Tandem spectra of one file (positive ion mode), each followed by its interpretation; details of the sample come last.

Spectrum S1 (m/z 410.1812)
peak 329.1382 I=30 C19H21O5+
peak 347.1487 I=34 C19H23O6+
peak 357.1333 I=23 C20H21O6+
peak 375.1439 I=69 C20H23O7+
peak 375.1799 I=24
peak 378.1199 I=26
peak 378.1548 I=40 C19H24NO7+
peak 392.1715 I=31
peak 393.1545 I=77 C20H25O8+
peak 410.1803 I=100 precursor
Assignment: Ion formula C20H28NO8+; adduct and structure open. RT = 324 s

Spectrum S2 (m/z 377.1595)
peak 257.1169 I=27 C16H17O3+
peak 271.1327 I=31 C17H19O3+
peak 285.1118 I=29 C17H17O4+
peak 299.1277 I=37 C18H19O4+
peak 313.1434 I=25 C19H21O4+
peak 317.1018 I=27 C17H17O6+
peak 317.1383 I=29 C18H21O5+
peak 331.1538 I=35 C19H23O5+
peak 359.1488 I=39 C20H23O6+
peak 377.1608 I=100 precursor
Assignment: Ion formula C20H25O7+; adduct and structure open. RT = 323 s

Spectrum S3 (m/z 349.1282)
peak 201.0907 I=29 C13H13O2+
peak 215.1064 I=26 C14H15O2+
peak 229.0856 I=52 C14H13O3+
peak 243.1012 I=28 C15H15O3+
peak 257.0805 I=28 C15H13O4+
peak 271.0963 I=27 C16H15O4+
peak 289.1067 I=100 C16H17O5+
peak 303.1224 I=25 C17H19O5+
peak 331.1538 I=29
peak 349.1281 I=64 precursor
Assignment: Ion formula C18H21O7+; adduct and structure open. RT = 322 s

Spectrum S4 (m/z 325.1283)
peak 159.0802 I=66 C11H11O+
peak 177.0907 I=60 C11H13O2+
peak 187.0751 I=66 C12H11O2+
peak 205.0858 I=81 C12H13O3+
peak 219.1013 I=84 C13H15O3+
peak 247.0963 I=100 C14H15O4+
peak 265.1067 I=78 C14H17O5+
peak 265.1224 I=75
peak 307.1171 I=58 C16H19O6+
peak 325.1262 I=66 precursor
Assignment: Ion C16H21O7+, likely [M+H]+ of C16H20O7; structure open. RT = 325 s

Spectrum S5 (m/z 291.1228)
peak 143.0853 I=38 C11H11+
peak 157.1010 I=40 C12H13+
peak 171.0802 I=41 C12H11O+
peak 185.0958 I=50 C13H13O+
peak 189.0908 I=40 C12H13O2+
peak 203.1064 I=45 C13H15O2+
peak 217.0857 I=47 C13H13O3+
peak 231.1014 I=87 C14H15O3+
peak 245.1170 I=51 C15H17O3+
peak 291.1225 I=100 precursor
Assignment: Ion formula C16H19O5+; adduct and structure open. RT = 325 s

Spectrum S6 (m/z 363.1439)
peak 215.1064 I=23 C14H15O2+
peak 229.1219 I=24 C15H17O2+
peak 243.1012 I=32 C15H15O3+
peak 257.1169 I=37 C16H17O3+
peak 271.0964 I=24 C16H15O4+
peak 285.1119 I=36 C17H17O4+
peak 303.1227 I=33 C17H19O5+
peak 317.1380 I=37 C18H21O5+
peak 345.1334 I=35 C19H21O6+
peak 363.1438 I=100 precursor
Assignment: Ion formula C19H23O7+; adduct and structure open. RT = 322 s

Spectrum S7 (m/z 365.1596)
peak 231.1013 I=43 C14H15O3+
peak 259.0960 I=43 C15H15O4+
peak 259.1326 I=45 C16H19O3+
peak 287.0909 I=44 C16H15O5+
peak 287.1274 I=51 C17H19O4+
peak 301.1433 I=47 C18H21O4+
peak 305.1381 I=41 C17H21O5+
peak 319.1535 I=48 C18H23O5+
peak 347.1491 I=60 C19H23O6+
peak 365.1606 I=100 precursor
Assignment: Ion formula C19H25O7+; adduct and structure open. RT = 322 s

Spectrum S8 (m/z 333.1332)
peak 185.0959 I=30 C13H13O+
peak 199.1115 I=31 C14H15O+
peak 213.0908 I=33 C14H13O2+
peak 227.1064 I=46 C15H15O2+
peak 241.1219 I=32 C16H17O2+
peak 255.1014 I=30 C16H15O3+
peak 273.1118 I=42 C16H17O4+
peak 287.1276 I=41 C17H19O4+
peak 315.1227 I=36 C18H19O5+
peak 333.1333 I=100 precursor
Assignment: Ion formula C18H21O6+; adduct and structure open. RT = 323 s

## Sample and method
MS platform: Orbitrap Fusion Lumos
Study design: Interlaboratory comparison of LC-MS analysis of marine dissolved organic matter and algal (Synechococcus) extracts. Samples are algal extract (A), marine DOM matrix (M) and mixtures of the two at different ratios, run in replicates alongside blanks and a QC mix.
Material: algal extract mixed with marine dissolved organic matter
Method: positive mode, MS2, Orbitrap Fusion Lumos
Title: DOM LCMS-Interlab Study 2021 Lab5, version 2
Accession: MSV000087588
